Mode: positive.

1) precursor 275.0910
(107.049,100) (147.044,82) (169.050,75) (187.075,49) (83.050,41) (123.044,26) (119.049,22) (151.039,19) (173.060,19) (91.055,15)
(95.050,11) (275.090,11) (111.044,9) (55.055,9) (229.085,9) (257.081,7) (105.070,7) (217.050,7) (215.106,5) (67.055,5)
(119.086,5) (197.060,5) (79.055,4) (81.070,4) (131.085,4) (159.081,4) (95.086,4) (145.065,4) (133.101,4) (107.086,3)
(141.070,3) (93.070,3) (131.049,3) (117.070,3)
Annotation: Ion formula C15H15O5+; adduct and structure open. (p = 0.99). Energy setting: 27.5.
Annotated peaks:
- 275.090 C15H15O5+ precursor
- 257.081 C15H13O4+ (loss of H2O)
- 229.085 C14H13O3+ (loss of CH2O2)
- 217.050 C12H9O4+ (loss of C3H6O)
- 197.060 C13H9O2+ (loss of C2H6O3)
- 187.075 C12H11O2+ (loss of C3H4O3)
- 173.060 C11H9O2+ (loss of C4H6O3)
- 169.050 C8H9O4+ (loss of C7H6O)
- 159.081 C11H11O+ (loss of C4H4O4)
- 151.039 C8H7O3+ (loss of C7H8O2)
- 147.044 C9H7O2+ (loss of C6H8O3)
- 131.085 C10H11+ (loss of C5H4O5)
- 123.044 C7H7O2+ (loss of C8H8O3)
- 119.086 C9H11+ (loss of C6H4O5)
- 119.049 C8H7O+ (loss of C7H8O4)
- 111.044 C6H7O2+ (loss of C9H8O3)
- 107.049 C7H7O+ (loss of C8H8O4)
- 105.070 C8H9+ (loss of C7H6O5)
- 95.050 C6H7O+ (loss of C9H8O4)
- 91.055 C7H7+ (loss of C8H8O5)
- 83.050 C5H7O+ (loss of C10H8O4)
- 81.070 C6H9+ (loss of C9H6O5)
- 79.055 C6H7+ (loss of C9H8O5)
- 67.055 C5H7+
- 55.055 C4H7+

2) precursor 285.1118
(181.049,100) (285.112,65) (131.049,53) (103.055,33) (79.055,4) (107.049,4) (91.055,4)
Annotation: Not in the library, but it fragments like Pinocembrin (O=C1CC(c2ccccc2)Oc2cc(O)cc(O)c21) offset by +28.0313 = +C2H4. 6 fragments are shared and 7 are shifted. That gives C17H16O4 ([M+H]+). Energy setting: 27.5.
Annotated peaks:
- 285.112 C17H17O4+ precursor
- 181.049 C9H9O4+ (loss of C8H8)
- 131.049 C9H7O+ (loss of C8H10O3)
- 107.049 C7H7O+ (loss of C10H10O3)
- 103.055 C8H7+ (loss of C9H10O4)
- 91.055 C7H7+ (loss of C10H10O4)
- 79.055 C6H7+

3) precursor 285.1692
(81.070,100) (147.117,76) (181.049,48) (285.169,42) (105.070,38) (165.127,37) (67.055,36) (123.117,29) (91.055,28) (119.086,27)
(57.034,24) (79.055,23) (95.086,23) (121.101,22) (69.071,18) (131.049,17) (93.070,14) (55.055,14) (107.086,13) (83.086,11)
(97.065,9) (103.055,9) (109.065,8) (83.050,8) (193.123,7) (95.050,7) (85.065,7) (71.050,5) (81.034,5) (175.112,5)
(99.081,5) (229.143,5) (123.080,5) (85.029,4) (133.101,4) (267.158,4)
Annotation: Ion formula C15H25O5+; adduct and structure open. (p = 0.99). Energy setting: 27.5.
Annotated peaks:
- 285.169 C15H25O5+ precursor
- 229.143 C12H21O4+ (loss of C3H4O)
- 193.123 C12H17O2+ (loss of C3H8O3)
- 175.112 C12H15O+ (loss of C3H10O4)
- 165.127 C11H17O+ (loss of C4H8O4)
- 147.117 C11H15+ (loss of C4H10O5)
- 133.101 C10H13+ (loss of C5H12O5)
- 131.049 C9H7O+ (loss of C6H18O4)
- 123.117 C9H15+ (loss of C6H10O5)
- 123.080 C8H11O+ (loss of C7H14O4)
- 121.101 C9H13+ (loss of C6H12O5)
- 119.086 C9H11+ (loss of C6H14O5)
- 109.065 C7H9O+ (loss of C8H16O4)
- 107.086 C8H11+ (loss of C7H14O5)
- 105.070 C8H9+ (loss of C7H16O5)
- 103.055 C8H7+ (loss of C7H18O5)
- 99.081 C6H11O+ (loss of C9H14O4)
- 97.065 C6H9O+ (loss of C9H16O4)
- 95.086 C7H11+ (loss of C8H14O5)
- 95.050 C6H7O+ (loss of C9H18O4)
- 93.070 C7H9+ (loss of C8H16O5)
- 91.055 C7H7+ (loss of C8H18O5)
- 85.065 C5H9O+
- 85.029 C4H5O2+
- 83.086 C6H11+
- 83.050 C5H7O+
- 81.070 C6H9+
- 81.034 C5H5O+
- 79.055 C6H7+
- 71.050 C4H7O+
- 69.071 C5H9+
- 67.055 C5H7+
- 57.034 C3H5O+
- 55.055 C4H7+

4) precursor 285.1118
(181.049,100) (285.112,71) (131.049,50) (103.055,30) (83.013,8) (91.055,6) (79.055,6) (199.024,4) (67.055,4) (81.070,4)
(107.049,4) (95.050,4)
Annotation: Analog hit: Pinocembrin | O=C1CC(c2ccccc2)Oc2cc(O)cc(O)c21 | [M+H]+ | delta +28.0313 | +C2H4. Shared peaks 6, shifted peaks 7. Formula C17H16O4, [M+H]+. The scaffold is a hypothesis. Energy setting: 27.5.
Annotated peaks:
- 285.112 C17H17O4+ precursor
- 181.049 C9H9O4+ (loss of C8H8)
- 131.049 C9H7O+ (loss of C8H10O3)
- 107.049 C7H7O+ (loss of C10H10O3)
- 103.055 C8H7+ (loss of C9H10O4)
- 95.050 C6H7O+ (loss of C11H10O3)
- 91.055 C7H7+ (loss of C10H10O4)
- 79.055 C6H7+

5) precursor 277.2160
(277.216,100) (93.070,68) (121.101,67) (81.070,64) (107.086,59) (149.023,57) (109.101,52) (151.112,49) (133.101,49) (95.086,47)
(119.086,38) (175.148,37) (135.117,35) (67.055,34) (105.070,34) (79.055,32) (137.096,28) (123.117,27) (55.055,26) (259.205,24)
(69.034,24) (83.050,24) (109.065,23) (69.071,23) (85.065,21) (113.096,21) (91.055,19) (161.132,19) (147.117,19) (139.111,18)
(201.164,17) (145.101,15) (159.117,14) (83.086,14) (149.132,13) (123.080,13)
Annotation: Ion formula C18H29O2+; adduct and structure open. Likely class: Fatty Acyls. (p = 1.00). Energy setting: 27.5.
Annotated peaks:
- 277.216 C18H29O2+ precursor
- 259.205 C18H27O+ (loss of H2O)
- 201.164 C15H21+ (loss of C3H8O2)
- 175.148 C13H19+ (loss of C5H10O2)
- 161.132 C12H17+ (loss of C6H12O2)
- 159.117 C12H15+ (loss of C6H14O2)
- 151.112 C10H15O+ (loss of C8H14O)
- 149.132 C11H17+ (loss of C7H12O2)
- 147.117 C11H15+ (loss of C7H14O2)
- 145.101 C11H13+ (loss of C7H16O2)
- 139.111 C9H15O+ (loss of C9H14O)
- 137.096 C9H13O+ (loss of C9H16O)
- 135.117 C10H15+ (loss of C8H14O2)
- 133.101 C10H13+ (loss of C8H16O2)
- 123.117 C9H15+ (loss of C9H14O2)
- 123.080 C8H11O+ (loss of C10H18O)
- 121.101 C9H13+ (loss of C9H16O2)
- 119.086 C9H11+ (loss of C9H18O2)
- 113.096 C7H13O+ (loss of C11H16O)
- 109.101 C8H13+ (loss of C10H16O2)
- 109.065 C7H9O+ (loss of C11H20O)
- 107.086 C8H11+ (loss of C10H18O2)
- 105.070 C8H9+ (loss of C10H20O2)
- 95.086 C7H11+ (loss of C11H18O2)
- 93.070 C7H9+ (loss of C11H20O2)
- 91.055 C7H7+ (loss of C11H22O2)
- 85.065 C5H9O+ (loss of C13H20O)
- 83.086 C6H11+ (loss of C12H18O2)
- 83.050 C5H7O+ (loss of C13H22O)
- 81.070 C6H9+ (loss of C12H20O2)
- 79.055 C6H7+ (loss of C12H22O2)
- 69.071 C5H9+
- 69.034 C4H5O+
- 67.055 C5H7+
- 55.055 C4H7+

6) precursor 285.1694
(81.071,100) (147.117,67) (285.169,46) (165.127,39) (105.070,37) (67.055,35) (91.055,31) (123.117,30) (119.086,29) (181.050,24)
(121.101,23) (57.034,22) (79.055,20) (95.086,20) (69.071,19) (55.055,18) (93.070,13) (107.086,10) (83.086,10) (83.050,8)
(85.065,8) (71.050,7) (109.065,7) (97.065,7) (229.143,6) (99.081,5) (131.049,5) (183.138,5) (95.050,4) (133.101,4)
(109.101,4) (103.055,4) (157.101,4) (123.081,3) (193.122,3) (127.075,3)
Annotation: Ion formula C15H25O5+; adduct and structure open. (p = 0.99). Energy setting: 27.5.
Annotated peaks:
- 285.169 C15H25O5+ precursor
- 229.143 C12H21O4+ (loss of C3H4O)
- 183.138 C11H19O2+ (loss of C4H6O3)
- 165.127 C11H17O+ (loss of C4H8O4)
- 147.117 C11H15+ (loss of C4H10O5)
- 133.101 C10H13+ (loss of C5H12O5)
- 131.049 C9H7O+ (loss of C6H18O4)
- 123.117 C9H15+ (loss of C6H10O5)
- 121.101 C9H13+ (loss of C6H12O5)
- 119.086 C9H11+ (loss of C6H14O5)
- 109.065 C7H9O+ (loss of C8H16O4)
- 107.086 C8H11+ (loss of C7H14O5)
- 105.070 C8H9+ (loss of C7H16O5)
- 99.081 C6H11O+ (loss of C9H14O4)
- 97.065 C6H9O+ (loss of C9H16O4)
- 95.086 C7H11+ (loss of C8H14O5)
- 95.050 C6H7O+ (loss of C9H18O4)
- 93.070 C7H9+ (loss of C8H16O5)
- 91.055 C7H7+ (loss of C8H18O5)
- 85.065 C5H9O+
- 83.086 C6H11+
- 83.050 C5H7O+
- 81.071 C6H9+
- 79.055 C6H7+
- 71.050 C4H7O+
- 69.071 C5H9+
- 67.055 C5H7+
- 57.034 C3H5O+
- 55.055 C4H7+

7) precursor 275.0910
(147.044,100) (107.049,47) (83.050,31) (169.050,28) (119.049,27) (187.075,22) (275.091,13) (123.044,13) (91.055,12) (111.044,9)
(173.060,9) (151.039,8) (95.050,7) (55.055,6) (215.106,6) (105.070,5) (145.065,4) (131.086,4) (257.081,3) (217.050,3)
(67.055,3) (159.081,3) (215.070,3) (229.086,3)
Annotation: Ion formula C15H15O5+; adduct and structure open. (p = 0.99). Energy setting: 27.5.
Annotated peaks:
- 275.091 C15H15O5+ precursor
- 187.075 C12H11O2+ (loss of C3H4O3)
- 173.060 C11H9O2+ (loss of C4H6O3)
- 169.050 C8H9O4+ (loss of C7H6O)
- 151.039 C8H7O3+ (loss of C7H8O2)
- 147.044 C9H7O2+ (loss of C6H8O3)
- 145.065 C10H9O+ (loss of C5H6O4)
- 123.044 C7H7O2+ (loss of C8H8O3)
- 119.049 C8H7O+ (loss of C7H8O4)
- 111.044 C6H7O2+ (loss of C9H8O3)
- 107.049 C7H7O+ (loss of C8H8O4)
- 105.070 C8H9+ (loss of C7H6O5)
- 95.050 C6H7O+ (loss of C9H8O4)
- 91.055 C7H7+ (loss of C8H8O5)
- 83.050 C5H7O+ (loss of C10H8O4)
- 55.055 C4H7+

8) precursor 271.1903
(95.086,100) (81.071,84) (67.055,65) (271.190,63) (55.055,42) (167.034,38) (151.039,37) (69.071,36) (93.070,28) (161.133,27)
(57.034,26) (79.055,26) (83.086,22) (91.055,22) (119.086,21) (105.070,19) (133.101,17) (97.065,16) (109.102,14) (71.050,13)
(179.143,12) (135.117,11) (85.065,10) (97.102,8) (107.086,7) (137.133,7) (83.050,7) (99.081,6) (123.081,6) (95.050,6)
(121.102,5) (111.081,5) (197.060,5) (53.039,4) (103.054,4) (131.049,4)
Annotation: Ion formula C15H27O4+; adduct and structure open. (p = 1.00). Energy setting: 27.5.
Annotated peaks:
- 271.190 C15H27O4+ precursor
- 179.143 C12H19O+ (loss of C3H8O3)
- 161.133 C12H17+ (loss of C3H10O4)
- 137.133 C10H17+ (loss of C5H10O4)
- 135.117 C10H15+ (loss of C5H12O4)
- 133.101 C10H13+ (loss of C5H14O4)
- 123.081 C8H11O+ (loss of C7H16O3)
- 121.102 C9H13+ (loss of C6H14O4)
- 119.086 C9H11+ (loss of C6H16O4)
- 111.081 C7H11O+ (loss of C8H16O3)
- 109.102 C8H13+ (loss of C7H14O4)
- 107.086 C8H11+ (loss of C7H16O4)
- 105.070 C8H9+ (loss of C7H18O4)
- 103.054 C8H7+ (loss of C7H20O4)
- 99.081 C6H11O+ (loss of C9H16O3)
- 97.102 C7H13+ (loss of C8H14O4)
- 97.065 C6H9O+ (loss of C9H18O3)
- 95.086 C7H11+ (loss of C8H16O4)
- 95.050 C6H7O+ (loss of C9H20O3)
- 93.070 C7H9+ (loss of C8H18O4)
- 91.055 C7H7+ (loss of C8H20O4)
- 85.065 C5H9O+ (loss of C10H18O3)
- 83.086 C6H11+ (loss of C9H16O4)
- 83.050 C5H7O+ (loss of C10H20O3)
- 81.071 C6H9+ (loss of C9H18O4)
- 79.055 C6H7+ (loss of C9H20O4)
- 71.050 C4H7O+
- 69.071 C5H9+
- 67.055 C5H7+
- 57.034 C3H5O+
- 55.055 C4H7+
- 53.039 C4H5+

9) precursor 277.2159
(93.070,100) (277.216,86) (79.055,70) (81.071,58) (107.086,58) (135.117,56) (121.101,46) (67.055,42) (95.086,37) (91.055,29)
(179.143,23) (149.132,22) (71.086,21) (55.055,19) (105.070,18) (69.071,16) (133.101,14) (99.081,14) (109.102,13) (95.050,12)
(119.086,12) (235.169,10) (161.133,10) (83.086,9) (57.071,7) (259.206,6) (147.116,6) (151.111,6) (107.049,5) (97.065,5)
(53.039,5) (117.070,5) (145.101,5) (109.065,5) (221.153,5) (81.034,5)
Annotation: Ion formula C18H29O2+; adduct and structure open. (p = 1.00). Energy setting: 27.5.
Annotated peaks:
- 277.216 C18H29O2+ precursor
- 259.206 C18H27O+ (loss of H2O)
- 235.169 C15H23O2+ (loss of C3H6)
- 221.153 C14H21O2+ (loss of C4H8)
- 179.143 C12H19O+ (loss of C6H10O)
- 161.133 C12H17+ (loss of C6H12O2)
- 151.111 C10H15O+ (loss of C8H14O)
- 149.132 C11H17+ (loss of C7H12O2)
- 147.116 C11H15+ (loss of C7H14O2)
- 145.101 C11H13+ (loss of C7H16O2)
- 135.117 C10H15+ (loss of C8H14O2)
- 133.101 C10H13+ (loss of C8H16O2)
- 121.101 C9H13+ (loss of C9H16O2)
- 119.086 C9H11+ (loss of C9H18O2)
- 117.070 C9H9+ (loss of C9H20O2)
- 109.102 C8H13+ (loss of C10H16O2)
- 109.065 C7H9O+ (loss of C11H20O)
- 107.086 C8H11+ (loss of C10H18O2)
- 107.049 C7H7O+ (loss of C11H22O)
- 105.070 C8H9+ (loss of C10H20O2)
- 99.081 C6H11O+ (loss of C12H18O)
- 97.065 C6H9O+ (loss of C12H20O)
- 95.086 C7H11+ (loss of C11H18O2)
- 95.050 C6H7O+ (loss of C12H22O)
- 93.070 C7H9+ (loss of C11H20O2)
- 91.055 C7H7+ (loss of C11H22O2)
- 83.086 C6H11+ (loss of C12H18O2)
- 81.071 C6H9+ (loss of C12H20O2)
- 81.034 C5H5O+ (loss of C13H24O)
- 79.055 C6H7+ (loss of C12H22O2)
- 71.086 C5H11+
- 69.071 C5H9+
- 67.055 C5H7+
- 57.071 C4H9+
- 55.055 C4H7+
- 53.039 C4H5+

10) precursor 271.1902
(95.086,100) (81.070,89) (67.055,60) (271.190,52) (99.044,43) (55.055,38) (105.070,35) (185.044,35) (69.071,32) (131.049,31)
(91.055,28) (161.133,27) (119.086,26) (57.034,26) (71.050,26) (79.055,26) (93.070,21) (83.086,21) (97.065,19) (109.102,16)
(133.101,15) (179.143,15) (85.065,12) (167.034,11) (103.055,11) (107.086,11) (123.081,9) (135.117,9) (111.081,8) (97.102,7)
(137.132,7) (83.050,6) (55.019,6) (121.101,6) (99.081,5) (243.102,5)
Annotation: Ion formula C15H27O4+; adduct and structure open. (p = 1.00). Energy setting: 27.5.
Annotated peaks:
- 271.190 C15H27O4+ precursor
- 179.143 C12H19O+ (loss of C3H8O3)
- 161.133 C12H17+ (loss of C3H10O4)
- 137.132 C10H17+ (loss of C5H10O4)
- 135.117 C10H15+ (loss of C5H12O4)
- 133.101 C10H13+ (loss of C5H14O4)
- 131.049 C9H7O+ (loss of C6H20O3)
- 123.081 C8H11O+ (loss of C7H16O3)
- 121.101 C9H13+ (loss of C6H14O4)
- 119.086 C9H11+ (loss of C6H16O4)
- 111.081 C7H11O+ (loss of C8H16O3)
- 109.102 C8H13+ (loss of C7H14O4)
- 107.086 C8H11+ (loss of C7H16O4)
- 105.070 C8H9+ (loss of C7H18O4)
- 103.055 C8H7+ (loss of C7H20O4)
- 99.081 C6H11O+ (loss of C9H16O3)
- 99.044 C5H7O2+ (loss of C10H20O2)
- 97.102 C7H13+ (loss of C8H14O4)
- 97.065 C6H9O+ (loss of C9H18O3)
- 95.086 C7H11+ (loss of C8H16O4)
- 93.070 C7H9+ (loss of C8H18O4)
- 91.055 C7H7+ (loss of C8H20O4)
- 85.065 C5H9O+ (loss of C10H18O3)
- 83.086 C6H11+ (loss of C9H16O4)
- 83.050 C5H7O+ (loss of C10H20O3)
- 81.070 C6H9+ (loss of C9H18O4)
- 79.055 C6H7+ (loss of C9H20O4)
- 71.050 C4H7O+
- 69.071 C5H9+
- 67.055 C5H7+
- 57.034 C3H5O+
- 55.055 C4H7+
- 55.019 C3H3O+

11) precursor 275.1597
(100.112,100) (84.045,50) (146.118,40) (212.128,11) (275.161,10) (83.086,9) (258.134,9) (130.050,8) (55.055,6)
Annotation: Ion C12H23N2O5+, likely [M+H]+ of C12H22N2O5; structure open. Likely class: Carboxylic acids and derivatives. (p = 0.99). Energy setting: 27.5.
Annotated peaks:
- 275.161 C12H23N2O5+ precursor
- 258.134 C12H20NO5+ (loss of NH3)
- 212.128 C11H18NO3+ (loss of CH5NO2)
- 146.118 C7H16NO2+ (loss of C5H7NO3)
- 130.050 C5H8NO3+ (loss of C7H15NO2)
- 100.112 C6H14N+ (loss of C6H9NO5)
- 84.045 C4H6NO+ (loss of C8H17NO4)
- 83.086 C6H11+ (loss of C6H12N2O5)
- 55.055 C4H7+
Possible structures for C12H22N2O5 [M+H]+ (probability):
- 11% CCCCCC(NC(=O)CCC(N)C(=O)O)C(=O)O (in silico)
- 89% none of these

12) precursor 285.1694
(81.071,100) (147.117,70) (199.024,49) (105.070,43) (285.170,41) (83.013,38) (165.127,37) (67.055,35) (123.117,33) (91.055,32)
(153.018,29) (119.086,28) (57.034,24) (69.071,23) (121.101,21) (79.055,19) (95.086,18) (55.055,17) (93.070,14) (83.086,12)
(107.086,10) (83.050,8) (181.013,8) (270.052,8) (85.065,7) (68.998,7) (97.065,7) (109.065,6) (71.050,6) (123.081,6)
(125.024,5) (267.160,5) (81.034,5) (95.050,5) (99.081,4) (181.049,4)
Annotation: Ion formula C15H25O5+; adduct and structure open. (p = 0.99). Energy setting: 27.5.
Annotated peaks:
- 285.170 C15H25O5+ precursor
- 267.160 C15H23O4+ (loss of H2O)
- 165.127 C11H17O+ (loss of C4H8O4)
- 153.018 C7H5O4+ (loss of C8H20O)
- 147.117 C11H15+ (loss of C4H10O5)
- 125.024 C6H5O3+ (loss of C9H20O2)
- 123.117 C9H15+ (loss of C6H10O5)
- 123.081 C8H11O+ (loss of C7H14O4)
- 121.101 C9H13+ (loss of C6H12O5)
- 119.086 C9H11+ (loss of C6H14O5)
- 109.065 C7H9O+ (loss of C8H16O4)
- 107.086 C8H11+ (loss of C7H14O5)
- 105.070 C8H9+ (loss of C7H16O5)
- 99.081 C6H11O+ (loss of C9H14O4)
- 97.065 C6H9O+ (loss of C9H16O4)
- 95.086 C7H11+ (loss of C8H14O5)
- 95.050 C6H7O+ (loss of C9H18O4)
- 93.070 C7H9+ (loss of C8H16O5)
- 91.055 C7H7+ (loss of C8H18O5)
- 85.065 C5H9O+
- 83.086 C6H11+
- 83.050 C5H7O+
- 83.013 C4H3O2+
- 81.071 C6H9+
- 81.034 C5H5O+
- 79.055 C6H7+
- 71.050 C4H7O+
- 69.071 C5H9+
- 68.998 C3HO2+
- 67.055 C5H7+
- 57.034 C3H5O+
- 55.055 C4H7+

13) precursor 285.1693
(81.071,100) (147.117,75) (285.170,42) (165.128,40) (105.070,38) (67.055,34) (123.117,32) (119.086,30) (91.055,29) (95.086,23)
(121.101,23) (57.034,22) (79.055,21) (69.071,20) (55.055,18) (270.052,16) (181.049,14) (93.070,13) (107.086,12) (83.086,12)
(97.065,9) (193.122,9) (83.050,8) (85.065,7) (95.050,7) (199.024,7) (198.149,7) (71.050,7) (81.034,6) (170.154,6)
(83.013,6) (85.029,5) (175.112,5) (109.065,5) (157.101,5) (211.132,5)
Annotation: Ion formula C15H25O5+; adduct and structure open. (p = 0.99). Energy setting: 27.5.
Annotated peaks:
- 285.170 C15H25O5+ precursor
- 211.132 C12H19O3+ (loss of C3H6O2)
- 193.122 C12H17O2+ (loss of C3H8O3)
- 175.112 C12H15O+ (loss of C3H10O4)
- 165.128 C11H17O+ (loss of C4H8O4)
- 157.101 C12H13+ (loss of C3H12O5)
- 147.117 C11H15+ (loss of C4H10O5)
- 123.117 C9H15+ (loss of C6H10O5)
- 121.101 C9H13+ (loss of C6H12O5)
- 119.086 C9H11+ (loss of C6H14O5)
- 109.065 C7H9O+ (loss of C8H16O4)
- 107.086 C8H11+ (loss of C7H14O5)
- 105.070 C8H9+ (loss of C7H16O5)
- 97.065 C6H9O+ (loss of C9H16O4)
- 95.086 C7H11+ (loss of C8H14O5)
- 95.050 C6H7O+ (loss of C9H18O4)
- 93.070 C7H9+ (loss of C8H16O5)
- 91.055 C7H7+ (loss of C8H18O5)
- 85.065 C5H9O+
- 85.029 C4H5O2+
- 83.086 C6H11+
- 83.050 C5H7O+
- 83.013 C4H3O2+
- 81.071 C6H9+
- 81.034 C5H5O+
- 79.055 C6H7+
- 71.050 C4H7O+
- 69.071 C5H9+
- 67.055 C5H7+
- 57.034 C3H5O+
- 55.055 C4H7+

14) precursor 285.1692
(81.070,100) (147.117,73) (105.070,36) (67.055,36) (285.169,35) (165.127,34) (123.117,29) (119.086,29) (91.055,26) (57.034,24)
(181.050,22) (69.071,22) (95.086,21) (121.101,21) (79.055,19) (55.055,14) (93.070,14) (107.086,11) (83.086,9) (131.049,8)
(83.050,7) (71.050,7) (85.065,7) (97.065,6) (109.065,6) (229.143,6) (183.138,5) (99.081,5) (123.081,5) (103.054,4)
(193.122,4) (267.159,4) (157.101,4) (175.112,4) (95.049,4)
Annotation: Ion formula C15H25O5+; adduct and structure open. (p = 0.99). Energy setting: 27.5.
Annotated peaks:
- 285.169 C15H25O5+ precursor
- 267.159 C15H23O4+ (loss of H2O)
- 229.143 C12H21O4+ (loss of C3H4O)
- 193.122 C12H17O2+ (loss of C3H8O3)
- 183.138 C11H19O2+ (loss of C4H6O3)
- 165.127 C11H17O+ (loss of C4H8O4)
- 147.117 C11H15+ (loss of C4H10O5)
- 131.049 C9H7O+ (loss of C6H18O4)
- 123.117 C9H15+ (loss of C6H10O5)
- 123.081 C8H11O+ (loss of C7H14O4)
- 121.101 C9H13+ (loss of C6H12O5)
- 119.086 C9H11+ (loss of C6H14O5)
- 109.065 C7H9O+ (loss of C8H16O4)
- 107.086 C8H11+ (loss of C7H14O5)
- 105.070 C8H9+ (loss of C7H16O5)
- 103.054 C8H7+ (loss of C7H18O5)
- 99.081 C6H11O+ (loss of C9H14O4)
- 97.065 C6H9O+ (loss of C9H16O4)
- 95.086 C7H11+ (loss of C8H14O5)
- 93.070 C7H9+ (loss of C8H16O5)
- 91.055 C7H7+ (loss of C8H18O5)
- 85.065 C5H9O+
- 83.086 C6H11+
- 83.050 C5H7O+
- 81.070 C6H9+
- 79.055 C6H7+
- 71.050 C4H7O+
- 69.071 C5H9+
- 67.055 C5H7+
- 57.034 C3H5O+
- 55.055 C4H7+

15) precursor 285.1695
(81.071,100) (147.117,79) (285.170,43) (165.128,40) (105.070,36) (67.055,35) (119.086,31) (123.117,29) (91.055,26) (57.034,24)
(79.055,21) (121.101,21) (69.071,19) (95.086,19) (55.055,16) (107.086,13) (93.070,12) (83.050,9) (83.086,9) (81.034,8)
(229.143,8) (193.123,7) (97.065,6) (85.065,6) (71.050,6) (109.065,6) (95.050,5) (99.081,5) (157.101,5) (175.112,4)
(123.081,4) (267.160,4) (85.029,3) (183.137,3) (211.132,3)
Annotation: Ion formula C15H25O5+; adduct and structure open. (p = 0.99). Energy setting: 27.5.
Annotated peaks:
- 285.170 C15H25O5+ precursor
- 229.143 C12H21O4+ (loss of C3H4O)
- 193.123 C12H17O2+ (loss of C3H8O3)
- 175.112 C12H15O+ (loss of C3H10O4)
- 165.128 C11H17O+ (loss of C4H8O4)
- 157.101 C12H13+ (loss of C3H12O5)
- 147.117 C11H15+ (loss of C4H10O5)
- 123.117 C9H15+ (loss of C6H10O5)
- 123.081 C8H11O+ (loss of C7H14O4)
- 121.101 C9H13+ (loss of C6H12O5)
- 119.086 C9H11+ (loss of C6H14O5)
- 109.065 C7H9O+ (loss of C8H16O4)
- 107.086 C8H11+ (loss of C7H14O5)
- 105.070 C8H9+ (loss of C7H16O5)
- 99.081 C6H11O+ (loss of C9H14O4)
- 97.065 C6H9O+ (loss of C9H16O4)
- 95.086 C7H11+ (loss of C8H14O5)
- 95.050 C6H7O+ (loss of C9H18O4)
- 93.070 C7H9+ (loss of C8H16O5)
- 91.055 C7H7+ (loss of C8H18O5)
- 85.065 C5H9O+
- 83.086 C6H11+
- 83.050 C5H7O+
- 81.071 C6H9+
- 81.034 C5H5O+
- 79.055 C6H7+
- 71.050 C4H7O+
- 69.071 C5H9+
- 67.055 C5H7+
- 57.034 C3H5O+
- 55.055 C4H7+

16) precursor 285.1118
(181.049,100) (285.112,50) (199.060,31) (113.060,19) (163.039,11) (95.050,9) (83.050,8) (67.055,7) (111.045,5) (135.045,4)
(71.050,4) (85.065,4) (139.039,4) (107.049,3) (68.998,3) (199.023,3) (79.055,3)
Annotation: Ion C17H17O4+, likely [M+H]+ of C17H16O4; structure open. (p = 0.91). Energy setting: 27.5.
Annotated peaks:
- 285.112 C17H17O4+ precursor
- 181.049 C9H9O4+ (loss of C8H8)
- 163.039 C9H7O3+ (loss of C8H10O)
- 135.045 C8H7O2+ (loss of C9H10O2)
- 113.060 C6H9O2+ (loss of C11H8O2)
- 111.045 C6H7O2+ (loss of C11H10O2)
- 95.050 C6H7O+ (loss of C11H10O3)
- 83.050 C5H7O+
- 67.055 C5H7+
Possible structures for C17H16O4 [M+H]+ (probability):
- 6% Demethoxymatteucinol, Cc1c(O)c(C)c2c(c1O)C(=O)CC(c1ccccc1)O2
- 4% CCc1c(O)cc(O)c(C(=O)C=Cc2ccccc2)c1O
- 90% none of these

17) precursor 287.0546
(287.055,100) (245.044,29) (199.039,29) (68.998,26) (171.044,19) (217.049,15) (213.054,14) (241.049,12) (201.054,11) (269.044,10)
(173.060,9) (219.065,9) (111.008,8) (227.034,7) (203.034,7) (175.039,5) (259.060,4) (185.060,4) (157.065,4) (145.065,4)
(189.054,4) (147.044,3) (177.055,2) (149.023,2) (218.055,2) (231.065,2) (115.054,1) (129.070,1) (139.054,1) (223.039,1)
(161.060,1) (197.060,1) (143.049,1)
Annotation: Ion formula C15H11O6+; adduct and structure open. (p = 1.00). Energy setting: 27.5.
Annotated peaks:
- 287.055 C15H11O6+ precursor
- 269.044 C15H9O5+ (loss of H2O)
- 259.060 C14H11O5+ (loss of CO)
- 245.044 C13H9O5+ (loss of C2H2O)
- 241.049 C14H9O4+ (loss of CH2O2)
- 231.065 C13H11O4+ (loss of C2O2)
- 227.034 C13H7O4+ (loss of C2H4O2)
- 217.049 C12H9O4+ (loss of C3H2O2)
- 213.054 C13H9O3+ (loss of C2H2O3)
- 203.034 C11H7O4+ (loss of C4H4O2)
- 201.054 C12H9O3+ (loss of C3H2O3)
- 199.039 C12H7O3+ (loss of C3H4O3)
- 197.060 C13H9O2+ (loss of C2H2O4)
- 189.054 C11H9O3+ (loss of C4H2O3)
- 185.060 C12H9O2+ (loss of C3H2O4)
- 175.039 C10H7O3+ (loss of C5H4O3)
- 173.060 C11H9O2+ (loss of C4H2O4)
- 171.044 C11H7O2+ (loss of C4H4O4)
- 157.065 C11H9O+ (loss of C4H2O5)
- 149.023 C8H5O3+ (loss of C7H6O3)
- 147.044 C9H7O2+ (loss of C6H4O4)
- 139.054 C11H7+ (loss of C4H4O6)
- 115.054 C9H7+ (loss of C6H4O6)
- 111.008 C5H3O3+ (loss of C10H8O3)
- 68.998 C3HO2+

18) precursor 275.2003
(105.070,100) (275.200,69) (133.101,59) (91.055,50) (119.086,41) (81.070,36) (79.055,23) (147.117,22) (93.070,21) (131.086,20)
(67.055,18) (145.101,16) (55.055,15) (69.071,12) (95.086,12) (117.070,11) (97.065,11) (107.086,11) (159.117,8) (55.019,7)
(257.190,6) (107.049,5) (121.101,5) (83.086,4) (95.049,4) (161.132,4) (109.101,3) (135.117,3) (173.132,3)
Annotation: Ion formula C18H27O2+; adduct and structure open. Likely class: Fatty Acyls. (p = 1.00). Energy setting: 27.5.
Annotated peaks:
- 275.200 C18H27O2+ precursor
- 257.190 C18H25O+ (loss of H2O)
- 159.117 C12H15+ (loss of C6H12O2)
- 147.117 C11H15+ (loss of C7H12O2)
- 145.101 C11H13+ (loss of C7H14O2)
- 133.101 C10H13+ (loss of C8H14O2)
- 131.086 C10H11+ (loss of C8H16O2)
- 121.101 C9H13+ (loss of C9H14O2)
- 119.086 C9H11+ (loss of C9H16O2)
- 117.070 C9H9+ (loss of C9H18O2)
- 107.086 C8H11+ (loss of C10H16O2)
- 107.049 C7H7O+ (loss of C11H20O)
- 105.070 C8H9+ (loss of C10H18O2)
- 97.065 C6H9O+ (loss of C12H18O)
- 95.086 C7H11+ (loss of C11H16O2)
- 93.070 C7H9+ (loss of C11H18O2)
- 91.055 C7H7+ (loss of C11H20O2)
- 81.070 C6H9+ (loss of C12H18O2)
- 79.055 C6H7+ (loss of C12H20O2)
- 69.071 C5H9+
- 67.055 C5H7+
- 55.055 C4H7+
- 55.019 C3H3O+

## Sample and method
Organism listed for the study: Morella rubra
Instrument: Q Exactive
Study: Reference metabolome of Morella rubra, several tissues, redundant spectra removed
